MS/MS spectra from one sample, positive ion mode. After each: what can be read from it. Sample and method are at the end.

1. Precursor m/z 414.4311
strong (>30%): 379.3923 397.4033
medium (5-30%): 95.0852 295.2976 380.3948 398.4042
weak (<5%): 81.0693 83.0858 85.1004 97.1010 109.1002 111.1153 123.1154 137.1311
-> Ion C26H56NO2+, likely [M+NH4]+ of C26H52O2; structure open. tR 1012 s.
Peak assignments: 95.0852 = C7H11+ | 109.1002 = C8H13+ | 379.3923 = C26H51O+ loss of H2O + NH3 | 397.4033 = C26H53O2+ loss of NH3

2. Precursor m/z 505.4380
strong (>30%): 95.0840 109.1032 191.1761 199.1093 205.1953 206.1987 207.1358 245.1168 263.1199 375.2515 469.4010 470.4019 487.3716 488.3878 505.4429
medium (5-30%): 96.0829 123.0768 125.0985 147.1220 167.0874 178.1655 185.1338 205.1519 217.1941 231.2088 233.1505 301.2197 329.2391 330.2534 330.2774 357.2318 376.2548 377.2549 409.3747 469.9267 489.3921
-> Not annotated. tR 989 s.

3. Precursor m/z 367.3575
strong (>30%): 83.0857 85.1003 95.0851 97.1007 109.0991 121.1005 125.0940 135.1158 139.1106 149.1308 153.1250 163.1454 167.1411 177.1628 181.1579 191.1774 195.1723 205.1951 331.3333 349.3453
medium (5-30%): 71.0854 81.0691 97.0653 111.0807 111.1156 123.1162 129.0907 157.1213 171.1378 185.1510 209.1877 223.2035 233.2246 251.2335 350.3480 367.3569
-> The ion is C24H47O2+. Class: Fatty Acyls. tR 1018 s.
Peak assignments: 71.0854 = C5H11+ | 81.0691 = C6H9+ | 83.0857 = C6H11+ | 85.1003 = C6H13+ | 95.0851 = C7H11+ | 97.0653 = C6H9O+ | 97.1007 = C7H13+ | 111.0807 = C7H11O+ | 111.1156 = C8H15+ | 123.1162 = C9H15+ | 129.0907 = C7H13O2+ | 135.1158 = C10H15+ | 139.1106 = C9H15O+ | 157.1213 = C9H17O2+ | 171.1378 = C10H19O2+ loss of C14H28 | 177.1628 = C13H21+ loss of C11H26O2 | 181.1579 = C12H21O+ loss of C12H26O | 349.3453 = C24H45O+ loss of H2O | 367.3569 = precursor

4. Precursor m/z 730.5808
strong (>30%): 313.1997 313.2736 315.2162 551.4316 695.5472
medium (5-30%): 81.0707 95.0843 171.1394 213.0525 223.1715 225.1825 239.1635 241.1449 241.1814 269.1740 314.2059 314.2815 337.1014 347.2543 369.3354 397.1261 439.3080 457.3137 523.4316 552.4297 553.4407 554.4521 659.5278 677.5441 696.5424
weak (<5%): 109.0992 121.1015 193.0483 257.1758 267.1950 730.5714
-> Ion C41H80NO9+, likely [M+NH4]+ of C41H76O9; structure open. tR 1023 s.
Peak assignments: 81.0707 = C6H9+ | 193.0483 = C10H9O4+ | 239.1635 = C14H23O3+ | 241.1449 = C16H19NO+• | 241.1814 = C17H23N+• | 267.1950 = C16H27O3+ | 269.1740 = C15H25O4+ | 313.1997 = C17H29O5+ | 313.2736 = C19H37O3+ | 315.2162 = C17H31O5+ | 369.3354 = C23H45O3+ | 457.3137 = C25H45O7+ | 695.5472 = C41H75O8+ loss of H2O + NH3 | 696.5424 = C40H74NO8+ loss of CH6O

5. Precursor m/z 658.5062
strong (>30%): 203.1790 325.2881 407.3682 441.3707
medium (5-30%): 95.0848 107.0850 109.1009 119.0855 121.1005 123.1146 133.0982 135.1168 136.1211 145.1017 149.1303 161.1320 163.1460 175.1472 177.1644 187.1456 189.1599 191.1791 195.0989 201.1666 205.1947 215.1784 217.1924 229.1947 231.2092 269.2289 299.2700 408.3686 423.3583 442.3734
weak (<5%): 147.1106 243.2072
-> Ion C40H68NO6+, likely [M+NH4]+ of C40H64O6; structure open. tR 1014 s.
Peak assignments: 95.0848 = C7H11+ | 107.0850 = C8H11+ | 109.1009 = C8H13+ | 119.0855 = C9H11+ | 135.1168 = C10H15+ | 145.1017 = C11H13+ | 161.1320 = C12H17+ | 175.1472 = C13H19+ | 191.1791 = C14H23+ | 203.1790 = C15H23+ | 205.1947 = C15H25+ | 215.1784 = C16H23+ | 229.1947 = C17H25+ | 231.2092 = C17H27+ | 325.2881 = C24H37+ | 407.3682 = C30H47+ | 441.3707 = C30H49O2+

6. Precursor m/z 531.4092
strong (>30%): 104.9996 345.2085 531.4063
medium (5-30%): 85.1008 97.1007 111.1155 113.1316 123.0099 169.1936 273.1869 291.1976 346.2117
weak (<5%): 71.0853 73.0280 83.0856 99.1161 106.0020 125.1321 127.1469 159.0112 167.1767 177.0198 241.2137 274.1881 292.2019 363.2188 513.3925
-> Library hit: C(CCCC(O)CCCCC)CCOC(=O)CCSCCC(=O)OCCCCCCCCCCCC; C30H58O5S; [M+H]+. Branching and double-bond position are not determined by this spectrum. tR 1004 s.
Peak assignments: 71.0853 = C5H11+ | 73.0280 = C3H5O2+ | 83.0856 = C6H11+ | 85.1008 = C6H13+ | 97.1007 = C7H13+ | 99.1161 = C7H15+ | 104.9996 = C3H5O2S+ | 113.1316 = C8H17+ | 123.0099 = C3H7O3S+ | 125.1321 = C9H17+ | 127.1469 = C9H19+ | 159.0112 = C6H7O3S+ | 273.1869 = C15H29O2S+ | 291.1976 = C15H31O3S+ | 345.2085 = C18H33O4S+ loss of C12H26O | 363.2188 = C18H35O5S+ loss of C12H24 | 531.4063 = precursor

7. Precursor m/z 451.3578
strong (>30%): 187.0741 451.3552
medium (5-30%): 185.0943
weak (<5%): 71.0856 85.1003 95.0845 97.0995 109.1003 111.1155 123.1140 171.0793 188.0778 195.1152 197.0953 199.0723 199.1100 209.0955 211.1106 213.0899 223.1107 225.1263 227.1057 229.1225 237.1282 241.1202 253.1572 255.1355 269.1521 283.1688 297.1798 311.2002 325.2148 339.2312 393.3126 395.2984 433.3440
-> The ion is C31H47O2+. Class: Prenol lipids. tR 993 s.
Peak assignments: 171.0793 = C12H11O+ | 187.0741 = C12H11O2+ | 197.0953 = C14H13O+ | 211.1106 = C15H15O+ | 213.0899 = C14H13O2+ | 223.1107 = C16H15O+ | 225.1263 = C16H17O+ | 227.1057 = C15H15O2+ | 311.2002 = C21H27O2+ loss of C10H20 | 325.2148 = C22H29O2+ loss of C9H18 | 393.3126 = C28H41O+ loss of C3H6O | 433.3440 = C31H45O+ loss of H2O | 451.3552 = precursor

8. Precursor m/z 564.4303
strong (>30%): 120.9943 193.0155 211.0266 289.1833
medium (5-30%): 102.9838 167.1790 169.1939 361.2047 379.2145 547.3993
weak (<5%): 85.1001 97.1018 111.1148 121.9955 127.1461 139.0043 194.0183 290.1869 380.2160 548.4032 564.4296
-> Ion C30H62NO6S+, likely [M+NH4]+ of C30H58O6S; structure open. tR 1024 s.
Chance of each structure for C30H58O6S [M+NH4]+: 0.50 Propanoic acid, 3,3'-sulfonylbis-, didodecyl ester, CCCCCCCCCCCCOC(=O)CCS(=O)(=O)CCC(=O)OCCCCCCCCCCCC | 0.04 CC(C)CCCCCCCCCOC(=O)CCS(=O)(=O)CCC(=O)OCCCCCCCCCC(C)C (in silico) | 0.46 other
Peak assignments: 102.9838 = C3H3O2S+ | 120.9943 = C3H5O3S+ | 167.1790 = C12H23+ | 169.1939 = C12H25+ | 193.0155 = C6H9O5S+ | 211.0266 = C6H11O6S+ | 289.1833 = C15H29O3S+ | 379.2145 = C18H35O6S+ loss of C12H27N | 547.3993 = C30H59O6S+ loss of NH3 | 564.4296 = precursor

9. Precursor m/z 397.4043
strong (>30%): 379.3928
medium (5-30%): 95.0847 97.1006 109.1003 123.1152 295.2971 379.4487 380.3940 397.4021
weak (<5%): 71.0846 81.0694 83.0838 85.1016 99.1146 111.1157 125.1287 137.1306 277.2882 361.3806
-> Ion C26H53O2+, likely [M+H]+ of C26H52O2; structure open. Class: Fatty Acyls. tR 1012 s.
Chance of each structure for C26H52O2 [M+H]+: 0.07 CCCCCCCCCCCCCCCCCCCC(=O)CCCCCCO (in silico) | 0.03 CCCCCCCCCCCCCCCCCCCC(=O)CC(O)CCCC (in silico) | 0.90 other
Peak assignments: 85.1016 = C6H13+ | 95.0847 = C7H11+ | 97.1006 = C7H13+ | 109.1003 = C8H13+ | 111.1157 = C8H15+ | 379.3928 = C26H51O+ loss of H2O | 397.4021 = precursor

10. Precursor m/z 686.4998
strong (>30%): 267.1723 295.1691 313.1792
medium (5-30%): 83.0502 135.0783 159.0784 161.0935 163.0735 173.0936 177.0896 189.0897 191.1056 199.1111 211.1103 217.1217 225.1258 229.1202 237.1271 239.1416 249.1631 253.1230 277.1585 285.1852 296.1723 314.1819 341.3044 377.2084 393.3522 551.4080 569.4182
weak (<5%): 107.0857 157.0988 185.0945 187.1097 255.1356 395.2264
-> Ion C41H68NO7+, likely [M+NH4]+ of C41H64O7; structure open. Class: Prenol lipids. tR 1027 s.
Peak assignments: 107.0857 = C8H11+ | 177.0896 = C11H13O2+ | 189.0897 = C12H13O2+ | 191.1056 = C12H15O2+ | 199.1111 = C14H15O+ | 211.1103 = C15H15O+ | 217.1217 = C14H17O2+ | 225.1258 = C16H17O+ | 237.1271 = C17H17O+ | 239.1416 = C17H19O+ | 249.1631 = C19H21+ | 277.1585 = C20H21O+ | 285.1852 = C19H25O2+ | 295.1691 = C20H23O2+ | 313.1792 = C20H25O3+ | 341.3044 = C21H41O3+ | 377.2084 = C25H29O3+ | 393.3522 = C29H45+ | 551.4080 = C36H55O4+ loss of C5H13NO3 | 569.4182 = C36H57O5+ loss of C5H11NO2

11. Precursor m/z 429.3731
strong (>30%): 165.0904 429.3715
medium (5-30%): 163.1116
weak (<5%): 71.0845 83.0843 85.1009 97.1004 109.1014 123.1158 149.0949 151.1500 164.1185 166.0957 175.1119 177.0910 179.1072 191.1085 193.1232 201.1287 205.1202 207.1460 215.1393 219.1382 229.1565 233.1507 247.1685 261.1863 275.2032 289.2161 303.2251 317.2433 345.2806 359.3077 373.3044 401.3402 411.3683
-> The ion is C29H49O2+. tR 1013 s.
Peak assignments: 149.0949 = C10H13O+ | 163.1116 = C11H15O+ | 165.0904 = C10H13O2+ | 175.1119 = C12H15O+ | 219.1382 = C14H19O2+ | 247.1685 = C16H23O2+ loss of C13H26 | 289.2161 = C19H29O2+ loss of C10H20 | 401.3402 = C27H45O2+ loss of C2H4 | 429.3715 = precursor

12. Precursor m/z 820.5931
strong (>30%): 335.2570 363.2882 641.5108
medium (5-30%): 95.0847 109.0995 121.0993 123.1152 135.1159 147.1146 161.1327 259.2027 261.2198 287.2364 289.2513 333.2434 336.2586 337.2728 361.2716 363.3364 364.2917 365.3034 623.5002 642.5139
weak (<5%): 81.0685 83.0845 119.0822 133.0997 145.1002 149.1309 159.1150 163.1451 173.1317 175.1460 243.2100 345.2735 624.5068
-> Lipid: MGDG 18:3_20:3 (C47H78O10, [M+NH4]+). tR 996 s.
Peak assignments: 95.0847 = C7H11+ | 135.1159 = C10H15+ | 145.1002 = C11H13+ | 161.1327 = C12H17+ | 243.2100 = C18H27+ | 261.2198 = C18H29O+ | 287.2364 = C20H31O+ | 289.2513 = C20H33O+ | 333.2434 = C24H31N+• | 335.2570 = C21H35O3+ | 337.2728 = C21H37O3+ | 361.2716 = C23H37O3+ | 363.2882 = C23H39O3+ | 365.3034 = C23H41O3+ | 623.5002 = C41H67O4+ loss of C6H15NO6 | 641.5108 = C41H69O5+ loss of C6H13NO5

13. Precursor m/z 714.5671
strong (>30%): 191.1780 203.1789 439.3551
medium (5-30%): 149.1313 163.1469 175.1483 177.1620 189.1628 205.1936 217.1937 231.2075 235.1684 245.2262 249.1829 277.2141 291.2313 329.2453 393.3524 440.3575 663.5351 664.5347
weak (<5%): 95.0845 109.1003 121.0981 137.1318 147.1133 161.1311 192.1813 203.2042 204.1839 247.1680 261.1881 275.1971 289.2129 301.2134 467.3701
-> Ion C44H76NO6+, likely [M+NH4]+ of C44H72O6; structure open. tR 1001 s.
Peak assignments: 95.0845 = C7H11+ | 137.1318 = C10H17+ | 149.1313 = C11H17+ | 163.1469 = C12H19+ | 175.1483 = C13H19+ | 189.1628 = C14H21+ | 191.1780 = C14H23+ | 203.1789 = C15H23+ | 205.1936 = C15H25+ | 217.1937 = C16H25+ | 235.1684 = C15H23O2+ | 245.2262 = C18H29+ | 291.2313 = C19H31O2+ | 329.2453 = C22H33O2+ | 393.3524 = C29H45+ | 439.3551 = C30H47O2+

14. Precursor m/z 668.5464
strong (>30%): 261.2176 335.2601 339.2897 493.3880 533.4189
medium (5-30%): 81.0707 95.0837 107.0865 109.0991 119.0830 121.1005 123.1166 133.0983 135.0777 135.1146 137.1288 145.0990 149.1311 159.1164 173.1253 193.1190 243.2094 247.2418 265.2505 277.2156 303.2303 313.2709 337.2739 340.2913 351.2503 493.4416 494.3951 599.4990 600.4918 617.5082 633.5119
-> The ion is C39H74NO7+. tR 1022 s.
Peak assignments: 123.1166 = C9H15+ | 149.1311 = C11H17+ | 159.1164 = C12H15+ | 243.2094 = C18H27+ | 247.2418 = C18H31+ | 277.2156 = C18H29O2+ | 303.2303 = C20H31O2+ | 335.2601 = C24H33N+• | 337.2739 = C21H37O3+ | 339.2897 = C21H39O3+ | 493.3880 = C30H53O5+ loss of C9H21NO2 | 494.3951 = C30H54O5+•

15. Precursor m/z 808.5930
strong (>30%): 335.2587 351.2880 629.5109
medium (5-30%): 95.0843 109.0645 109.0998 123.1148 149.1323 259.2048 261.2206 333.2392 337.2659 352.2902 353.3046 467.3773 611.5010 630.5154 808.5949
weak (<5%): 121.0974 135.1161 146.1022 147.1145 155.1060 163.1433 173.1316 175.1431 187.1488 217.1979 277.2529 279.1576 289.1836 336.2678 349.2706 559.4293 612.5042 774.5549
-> Lipid: MGDG 18:3_19:2 (C46H78O10, [M+NH4]+). tR 1015 s.
Peak assignments: 95.0843 = C7H11+ | 109.0645 = C7H9O+ | 135.1161 = C10H15+ | 149.1323 = C11H17+ | 173.1316 = C13H17+ | 259.2048 = C18H27O+ | 261.2206 = C18H29O+ | 277.2529 = C19H33O+ | 335.2587 = C21H35O3+ | 351.2880 = C22H39O3+ | 353.3046 = C22H41O3+ | 611.5010 = C40H67O4+ loss of C6H15NO6 | 629.5109 = C40H69O5+ loss of C6H13NO5 | 808.5949 = precursor

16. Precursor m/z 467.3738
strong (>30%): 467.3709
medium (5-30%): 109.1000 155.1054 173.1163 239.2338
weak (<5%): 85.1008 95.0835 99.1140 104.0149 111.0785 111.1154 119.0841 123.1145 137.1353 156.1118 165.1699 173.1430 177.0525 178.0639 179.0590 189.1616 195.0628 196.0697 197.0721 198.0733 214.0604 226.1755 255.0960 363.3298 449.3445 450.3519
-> The ion is C28H51O5+. Possibly formed in the source. tR 1011 s.
Peak assignments: 85.1008 = C6H13+ | 109.1000 = C8H13+ | 155.1054 = C9H15O2+ | 173.1163 = C9H17O3+ | 467.3709 = precursor

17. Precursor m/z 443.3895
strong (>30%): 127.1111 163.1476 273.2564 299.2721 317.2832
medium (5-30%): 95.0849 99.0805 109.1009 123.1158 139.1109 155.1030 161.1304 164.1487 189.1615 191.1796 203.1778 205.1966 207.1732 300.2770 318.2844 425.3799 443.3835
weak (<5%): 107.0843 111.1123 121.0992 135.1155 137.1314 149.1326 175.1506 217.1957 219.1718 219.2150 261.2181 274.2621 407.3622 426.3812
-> The ion is C30H51O2+. tR 1025 s.
Peak assignments: 95.0849 = C7H11+ | 99.0805 = C6H11O+ | 109.1009 = C8H13+ | 123.1158 = C9H15+ | 127.1111 = C8H15O+ | 139.1109 = C9H15O+ | 149.1326 = C11H17+ | 163.1476 = C12H19+ | 191.1796 = C14H23+ | 207.1732 = C14H23O+ | 273.2564 = C20H33+ loss of C10H18O2 | 299.2721 = C22H35+ loss of C8H16O2 | 317.2832 = C22H37O+ loss of C8H14O | 443.3835 = precursor

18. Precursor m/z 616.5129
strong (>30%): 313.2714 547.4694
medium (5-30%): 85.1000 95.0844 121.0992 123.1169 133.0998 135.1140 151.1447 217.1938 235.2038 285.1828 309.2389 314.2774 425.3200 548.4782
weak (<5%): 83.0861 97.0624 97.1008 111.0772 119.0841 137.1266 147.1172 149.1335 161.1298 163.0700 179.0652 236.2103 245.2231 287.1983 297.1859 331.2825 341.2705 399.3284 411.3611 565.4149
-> No confident match or formula. tR 1017 s.

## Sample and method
Species: Euphorbia segetalis
Acquired on: Maxis II q-TOF
Study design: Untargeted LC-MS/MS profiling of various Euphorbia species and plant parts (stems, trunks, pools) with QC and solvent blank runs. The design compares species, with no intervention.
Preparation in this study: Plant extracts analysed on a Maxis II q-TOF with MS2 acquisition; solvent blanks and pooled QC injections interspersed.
Project: Various plant parts
